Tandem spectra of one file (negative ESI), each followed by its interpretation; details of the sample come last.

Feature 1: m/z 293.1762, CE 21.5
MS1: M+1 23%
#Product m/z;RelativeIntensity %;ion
71.0123;7;
122.0603;4;
141.8238;3;
220.1464;9;
221.1542;69;C14H21O2- (C3H4O2 lost)
226.1261;4;
236.1050;100;C13H16O4-•
260.8782;9;
287.1905;3;
293.1760;47;precursor
ID: Likely formula C17H26O4 ([M-H]-, ion C17H25O4-). (p = 0.99). RT 807 s.
Ranked candidates for C17H26O4 [M-H]-: CC(C)(C)C1=CC(O)(CCC(=O)O)C=C(C(C)(C)C)C1=O 0.37; CCOC(=O)C1=CC(O)(C(C)(C)C)C(=O)C(C(C)(C)C)=C1 0.04; (3,5-ditert-butyl-4-hydroxyphenyl) 3-hydroxypropanoate, CC(C)(C)c1cc(OC(=O)CCO)cc(C(C)(C)C)c1O 0.04; something else 0.55

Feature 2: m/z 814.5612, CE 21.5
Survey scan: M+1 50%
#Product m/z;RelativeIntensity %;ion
68.9700;13;
68.9742;13;
163.0330;6;
267.2330;2;
269.2488;24;C17H33O2-
277.1863;3;
277.2174;84;C18H29O2-
279.2324;5;C18H31O2-
484.2850;2;
494.3264;8;C24H49NO7P-
754.5395;100;C42H77NO8P- (C2H4O2 lost)
ID: Level 3: PC 17:0_18:3 | C43H80NO8P | [M+HCOO]-. RT 823 s.

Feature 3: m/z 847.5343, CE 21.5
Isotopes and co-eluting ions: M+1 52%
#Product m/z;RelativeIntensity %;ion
70.8920;5;
137.1703;1;
163.0323;3;
241.0110;5;C6H10O8P-
269.2489;2;C17H33O2-
279.2314;2;
405.2419;4;C20H38O6P-
408.0294;1;
415.2307;1;
509.5796;1;
567.2948;4;C26H48O11P-
661.2642;1;
750.1391;1;
847.5345;100;precursor
ID: Head-group and chain ions give phosphatidylinositol: PI 17:0_18:2, C44H81O13P, [M-H]-. RT 821 s.

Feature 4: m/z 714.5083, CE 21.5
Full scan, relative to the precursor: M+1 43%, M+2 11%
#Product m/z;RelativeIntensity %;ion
255.2328;30;C16H31O2-
279.2329;100;C18H31O2-
452.2785;8;C21H43NO7P-
714.5079;37;precursor
ID: [M-H]- of PE 16:0_18:2, C39H74NO8P (rule-based lipid annotation). RT 867 s.

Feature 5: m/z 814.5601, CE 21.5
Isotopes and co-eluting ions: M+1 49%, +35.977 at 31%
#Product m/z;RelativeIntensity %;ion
207.2051;3;
267.2328;30;C17H31O2-
269.2488;14;C17H33O2-
277.2181;19;C18H29O2-
279.2329;31;C18H31O2-
281.1893;3;
492.3133;4;
746.5085;6;
754.5402;100;C42H77NO8P- (C2H4O2 lost)
764.0289;4;
ID: Lipid: PC 35:3 (C43H80NO8P, [M+HCOO]-). RT 790 s.

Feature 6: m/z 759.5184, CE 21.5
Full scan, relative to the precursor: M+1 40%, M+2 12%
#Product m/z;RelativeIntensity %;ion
68.9879;16;
152.9951;4;C3H6O5P-
269.2486;18;C17H33O2-
279.2010;2;
279.2329;53;C18H31O2-
279.2645;1;
405.2396;3;
479.2776;2;
497.2901;3;
759.5183;100;precursor
ID: Head-group and chain ions give phosphatidylglycerol (or its isomer BMP): PG 17:0_18:2, C41H77O10P, [M-H]-. RT 841 s.

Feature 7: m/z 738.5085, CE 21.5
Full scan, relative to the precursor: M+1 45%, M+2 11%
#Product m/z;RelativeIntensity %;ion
68.9586;3;
277.2175;7;C18H29O2-
279.2331;100;C18H31O2-
281.2485;3;
476.2783;6;C23H43NO7P-
738.5087;26;precursor
ID: phosphatidylethanolamine; PE 18:2_18:2; C41H74NO8P; [M-H]-. RT 797 s.

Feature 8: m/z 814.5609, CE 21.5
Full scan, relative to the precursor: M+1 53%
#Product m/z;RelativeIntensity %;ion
269.2486;24;C17H33O2-
277.2173;79;C18H29O2-
279.2329;4;C18H31O2-
494.3253;7;C24H49NO7P-
754.5397;100;C42H77NO8P- (C2H4O2 lost)
ID: Fragments are those of a phosphatidylcholine. Mass fits PC 17:0_18:3, C43H80NO8P, as [M+HCOO]-. RT 812 s.

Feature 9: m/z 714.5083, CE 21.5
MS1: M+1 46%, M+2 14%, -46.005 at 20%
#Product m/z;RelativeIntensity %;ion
100.9320;6;
115.9192;13;
140.0104;4;
158.9743;30;
253.2172;95;C16H29O2-
255.2328;31;C16H31O2-
265.2182;14;C17H29O2-
269.2491;6;C17H33O2-
279.2330;85;C18H31O2-
281.2490;46;C18H33O2-
452.2798;4;
460.2802;4;
478.2953;4;
714.5074;100;precursor
ID: [M-H]- of PE 34:2, C39H74NO8P (rule-based lipid annotation). RT 857 s.

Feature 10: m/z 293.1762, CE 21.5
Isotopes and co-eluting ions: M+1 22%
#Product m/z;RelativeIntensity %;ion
62.9278;3;
71.0122;7;
79.9325;3;
119.0641;3;
220.1463;11;C14H20O2-•
221.1543;63;C14H21O2- (C3H4O2 lost)
236.1052;100;C13H16O4-•
260.8784;5;
293.1761;44;precursor
ID: Likely formula C17H26O4 ([M-H]-, ion C17H25O4-). (p = 0.99). RT 863 s.
Ranked candidates for C17H26O4 [M-H]-: CC(C)(C)C1=CC(O)(CCC(=O)O)C=C(C(C)(C)C)C1=O 0.37; CCOC(=O)C1=CC(O)(C(C)(C)C)C(=O)C(C(C)(C)C)=C1 0.04; (3,5-ditert-butyl-4-hydroxyphenyl) 3-hydroxypropanoate, CC(C)(C)c1cc(OC(=O)CCO)cc(C(C)(C)C)c1O 0.04; something else 0.55

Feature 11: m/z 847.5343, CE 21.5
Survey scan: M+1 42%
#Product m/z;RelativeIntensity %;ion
152.9952;1;C3H6O5P-
219.1465;1;
223.0003;1;
241.0116;5;C6H10O8P-
269.2489;2;C17H33O2-
279.2328;2;C18H31O2-
297.0374;1;C9H14O9P-
405.2412;5;C20H38O6P-
415.2261;1;C21H36O6P-
567.2937;4;C26H48O11P-
577.2793;1;C27H46O11P-
847.5344;100;precursor
ID: Fragments are those of a phosphatidylinositol. Mass fits PI 17:0_18:2, C44H81O13P, as [M-H]-. Chain lengths come from the fragments; sn-positions and double-bond positions are open. RT 810 s.

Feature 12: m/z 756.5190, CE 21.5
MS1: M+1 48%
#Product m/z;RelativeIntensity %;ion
84.0600;6;
158.9742;5;
255.2324;2;
269.2487;24;C17H33O2-
279.2331;77;C18H31O2-
283.2843;2;
293.2487;3;C19H33O2-
405.2406;3;C20H38O6P-
415.2292;2;
438.9085;2;
494.2899;3;
725.9143;2;
729.6603;2;
756.5187;100;precursor
ID: Likely formula C41H76NO9P ([M-H]-, ion C41H75NO9P-). (p = 0.71). RT 827 s.

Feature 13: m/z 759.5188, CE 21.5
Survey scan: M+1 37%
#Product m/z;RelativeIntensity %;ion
68.9866;13;
68.9908;9;
115.9192;3;
152.9945;5;
158.9746;6;
255.2336;3;C16H31O2-
269.2484;34;C17H33O2-
279.2328;24;C18H31O2-
293.2491;6;C19H33O2-
405.2404;2;C20H38O6P-
415.2248;2;C21H36O6P-
497.2897;2;C23H46O9P-
507.2700;2;
759.5182;100;precursor
ID: phosphatidylglycerol (or its isomer BMP); PG 17:0_18:2; C41H77O10P; [M-H]-. RT 820 s.

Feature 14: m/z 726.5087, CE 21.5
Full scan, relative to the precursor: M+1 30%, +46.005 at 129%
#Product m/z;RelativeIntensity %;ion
219.0856;4;
219.1045;3;
265.2186;4;
267.2332;42;C17H31O2-
277.2171;7;C18H29O2-
279.2015;2;
279.2330;100;C18H31O2-
464.2787;7;C22H43NO7P-
656.9919;2;
726.5079;39;precursor
ID: Level 3: PE 17:1_18:2 | C40H74NO8P | [M-H]-. RT 820 s.

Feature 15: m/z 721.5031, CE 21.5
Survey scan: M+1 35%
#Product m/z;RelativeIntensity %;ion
152.9942;6;
255.2329;72;C16H31O2-
255.2531;1;
391.2266;5;C19H36O6P-
443.6617;2;
465.2629;3;C22H42O8P-
483.2737;5;C22H44O9P-
580.8049;2;
721.5021;100;precursor
ID: Likely formula C38H75O10P ([M-H]-, ion C38H74O10P-). (p = 0.96). RT 855 s.

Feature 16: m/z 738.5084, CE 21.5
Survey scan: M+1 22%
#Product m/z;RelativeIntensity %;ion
163.0327;5;
241.2181;3;
277.2172;9;C18H29O2-
279.2009;2;
279.2329;100;C18H31O2-
281.2488;2;
288.2928;6;
289.2958;5;
476.2782;5;C23H43NO7P-
738.5105;32;precursor
ID: Likely formula C41H74NO8P ([M-H]-, ion C41H73NO8P-). (p = 0.95). RT 818 s.

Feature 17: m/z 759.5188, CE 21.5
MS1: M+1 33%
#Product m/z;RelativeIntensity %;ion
72.9752;3;
98.0237;3;
102.0263;4;
152.9945;6;
196.8388;3;
199.7765;3;
230.1987;3;
269.2480;15;C17H33O2-
279.2051;5;
279.2331;54;C18H31O2-
321.9984;4;
405.2441;4;C27H33O3-
545.5142;4;C33H69O5-
759.5178;100;precursor
ID: Fragments are those of a phosphatidylglycerol (or its isomer BMP). Mass fits PG 17:0_18:2, C41H77O10P, as [M-H]-. RT 857 s.

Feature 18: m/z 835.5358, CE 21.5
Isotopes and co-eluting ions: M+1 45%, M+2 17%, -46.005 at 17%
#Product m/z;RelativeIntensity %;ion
106.0874;1;
146.9099;1;
151.9868;2;
210.9878;2;
241.0110;4;C6H10O8P-
255.2321;2;C16H31O2-
352.0948;2;C20H16O6-•
391.2258;5;C19H36O6P-
553.2801;4;
835.5342;100;precursor
ID: The ion is C43H80O13P-. (p = 0.95). RT 842 s.

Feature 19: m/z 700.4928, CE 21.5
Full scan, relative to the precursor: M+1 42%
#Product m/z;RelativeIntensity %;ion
241.2171;28;C15H29O2-
251.2013;2;
279.2330;100;C18H31O2-
438.2627;8;C20H41NO7P-
700.4925;42;precursor
ID: Lipid: PE 15:0_18:2 (C38H72NO8P, [M-H]-). Double-bond positions are not determined. RT 798 s.

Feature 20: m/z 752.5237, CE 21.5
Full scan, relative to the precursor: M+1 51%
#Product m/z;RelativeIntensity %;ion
140.0103;3;
279.2017;2;
279.2330;89;C18H31O2-
293.2489;100;C19H33O2-
476.2777;5;C23H43NO7P-
490.2956;5;
752.5236;54;precursor
ID: Head-group and chain ions give phosphatidylethanolamine: PE 18:2_19:2, C42H76NO8P, [M-H]-. RT 823 s.

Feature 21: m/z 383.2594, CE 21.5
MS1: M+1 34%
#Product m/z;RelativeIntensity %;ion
162.1581;2;
337.2178;6;C23H29O2- (C2H6O lost)
339.2323;2;C23H31O2- (C2H4O lost)
383.2594;100;precursor
ID: The ion is C25H35O3-. (p = 0.98). RT 803 s.

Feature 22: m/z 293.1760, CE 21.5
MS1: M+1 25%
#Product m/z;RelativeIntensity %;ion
71.0122;5;
76.0098;2;
219.2319;6;
220.1464;11;C14H20O2-•
221.1542;64;C14H21O2- (C3H4O2 lost)
236.1051;100;C13H16O4-•
260.8774;4;
293.1764;49;precursor
ID: The ion is C17H25O4-. (p = 1.00). RT 818 s.

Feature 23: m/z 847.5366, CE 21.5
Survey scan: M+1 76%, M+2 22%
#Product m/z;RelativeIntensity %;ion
136.9931;1;
241.0127;5;C6H10O8P-
269.2498;2;
279.2342;2;
316.3241;1;
405.2433;3;C27H33O3-
414.4669;1;
567.3007;2;
724.7390;2;
827.9406;1;
829.4323;3;
847.5434;100;precursor
ID: PI 17:0_18:2, C44H81O13P, [M-H]-; phosphatidylinositol by its class-specific fragments. RT 789 s.

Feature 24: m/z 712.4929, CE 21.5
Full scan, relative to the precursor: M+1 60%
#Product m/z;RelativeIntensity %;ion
112.9845;3;
159.0049;2;
253.2171;4;
255.2327;25;C16H31O2-
277.2174;100;C18H29O2-
279.2336;6;C18H31O2-
374.0560;3;
411.1577;2;
452.2783;6;C21H43NO7P-
712.4915;30;precursor
ID: Likely formula C39H72NO8P ([M-H]-, ion C39H71NO8P-). (p = 0.97). RT 811 s.

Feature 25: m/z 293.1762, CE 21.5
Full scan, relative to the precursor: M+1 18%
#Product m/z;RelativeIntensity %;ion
52.9319;3;
71.0123;10;
78.9719;3;
86.0739;3;
86.9703;4;
132.1656;3;
213.7811;3;
220.1459;8;
221.1544;58;C14H21O2- (C3H4O2 lost)
236.1053;100;C13H16O4-•
293.1764;40;precursor
ID: Likely formula C17H26O4 ([M-H]-, ion C17H25O4-). (p = 0.99). RT 795 s.
Ranked candidates for C17H26O4 [M-H]-: CC(C)(C)C1=CC(O)(CCC(=O)O)C=C(C(C)(C)C)C1=O 0.37; CCOC(=O)C1=CC(O)(C(C)(C)C)C(=O)C(C(C)(C)C)=C1 0.04; (3,5-ditert-butyl-4-hydroxyphenyl) 3-hydroxypropanoate, CC(C)(C)c1cc(OC(=O)CCO)cc(C(C)(C)C)c1O 0.04; something else 0.55

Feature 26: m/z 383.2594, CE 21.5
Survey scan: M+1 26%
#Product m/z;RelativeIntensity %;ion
219.0197;2;
337.2179;5;C23H29O2- (C2H6O lost)
345.1866;2;
383.2593;100;precursor
ID: The ion is C25H35O3-. (p = 0.96). RT 846 s.

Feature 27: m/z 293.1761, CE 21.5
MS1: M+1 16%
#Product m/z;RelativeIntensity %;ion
71.0122;7;
220.1463;7;
221.1544;62;C14H21O2- (C3H4O2 lost)
236.1051;100;C13H16O4-•
287.8242;3;
293.1763;37;precursor
ID: The ion is C17H25O4-. (p = 1.00). RT 852 s.

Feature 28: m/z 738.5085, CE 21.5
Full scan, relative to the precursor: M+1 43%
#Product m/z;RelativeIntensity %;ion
82.0589;3;
140.0105;2;
163.0324;2;
196.0376;2;
277.2174;90;C18H29O2-
279.2330;100;C18H31O2-
281.2486;42;C18H33O2-
476.2771;6;C23H43NO7P-
478.2944;5;C23H45NO7P-
738.5078;58;precursor
ID: phosphatidylethanolamine; PE 36:4; C41H74NO8P; [M-H]-. RT 807 s.

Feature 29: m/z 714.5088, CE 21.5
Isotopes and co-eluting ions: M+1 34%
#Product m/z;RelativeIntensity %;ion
75.9183;4;
253.2172;100;C16H29O2-
255.2326;8;C16H31O2-
269.1021;4;
279.2337;27;C18H31O2-
281.2490;54;C18H33O2-
293.2483;7;C19H33O2-
478.2925;9;C23H45NO7P-
714.5073;59;precursor
ID: Likely formula C39H74NO8P ([M-H]-, ion C39H73NO8P-). (p = 1.00). RT 845 s.

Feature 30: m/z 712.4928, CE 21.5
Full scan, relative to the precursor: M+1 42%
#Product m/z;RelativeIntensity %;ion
140.0107;2;
158.9744;2;
253.2173;4;C16H29O2-
255.2329;30;C16H31O2-
277.2174;100;C18H29O2-
279.2330;15;C18H31O2-
452.2787;7;C21H43NO7P-
712.4928;38;precursor
ID: [M-H]- of PE 16:0_18:3, C39H72NO8P (rule-based lipid annotation). RT 798 s.

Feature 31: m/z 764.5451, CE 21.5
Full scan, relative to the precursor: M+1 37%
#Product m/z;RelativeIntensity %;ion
126.0782;3;
143.9340;3;
163.8711;3;
175.9012;4;
197.9065;3;
241.1361;3;
241.2173;68;C15H29O2-
255.2322;24;C16H31O2-
356.3848;4;
465.0923;3;
480.3101;7;C23H47NO7P-
704.5238;100;C38H75NO8P- (C2H4O2 lost)
ID: Fragments are those of a phosphatidylcholine. Mass fits PC 15:0_16:0, C39H78NO8P, as [M+HCOO]-. RT 839 s.

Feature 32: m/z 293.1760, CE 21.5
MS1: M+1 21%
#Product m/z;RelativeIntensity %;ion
53.0049;4;
71.0123;7;
173.7838;4;
220.1460;9;
221.1540;61;C14H21O2- (C3H4O2 lost)
236.1052;100;C13H16O4-•
293.1761;40;precursor
ID: Likely formula C17H26O4 ([M-H]-, ion C17H25O4-). (p = 0.99). RT 829 s.
Ranked candidates for C17H26O4 [M-H]-: CC(C)(C)C1=CC(O)(CCC(=O)O)C=C(C(C)(C)C)C1=O 0.37; CCOC(=O)C1=CC(O)(C(C)(C)C)C(=O)C(C(C)(C)C)=C1 0.04; (3,5-ditert-butyl-4-hydroxyphenyl) 3-hydroxypropanoate, CC(C)(C)c1cc(OC(=O)CCO)cc(C(C)(C)C)c1O 0.04; something else 0.55

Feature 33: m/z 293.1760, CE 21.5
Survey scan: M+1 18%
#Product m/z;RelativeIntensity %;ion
56.9059;4;
67.0389;5;
71.0123;7;
220.1463;9;
221.1541;69;C14H21O2- (C3H4O2 lost)
236.1052;100;C13H16O4-•
293.1760;37;precursor
ID: The ion is C17H25O4-. (p = 1.00). RT 840 s.

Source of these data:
Species: Solanum lycopersicum
Acquired on: Thermo Q Exactive Plus Orbitrap
Extract: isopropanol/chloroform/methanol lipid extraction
Method: C30 reversed phase, negative mode
Material: roots
Strain: Moneymaker
Treatment: control (no waterlogging)
Sample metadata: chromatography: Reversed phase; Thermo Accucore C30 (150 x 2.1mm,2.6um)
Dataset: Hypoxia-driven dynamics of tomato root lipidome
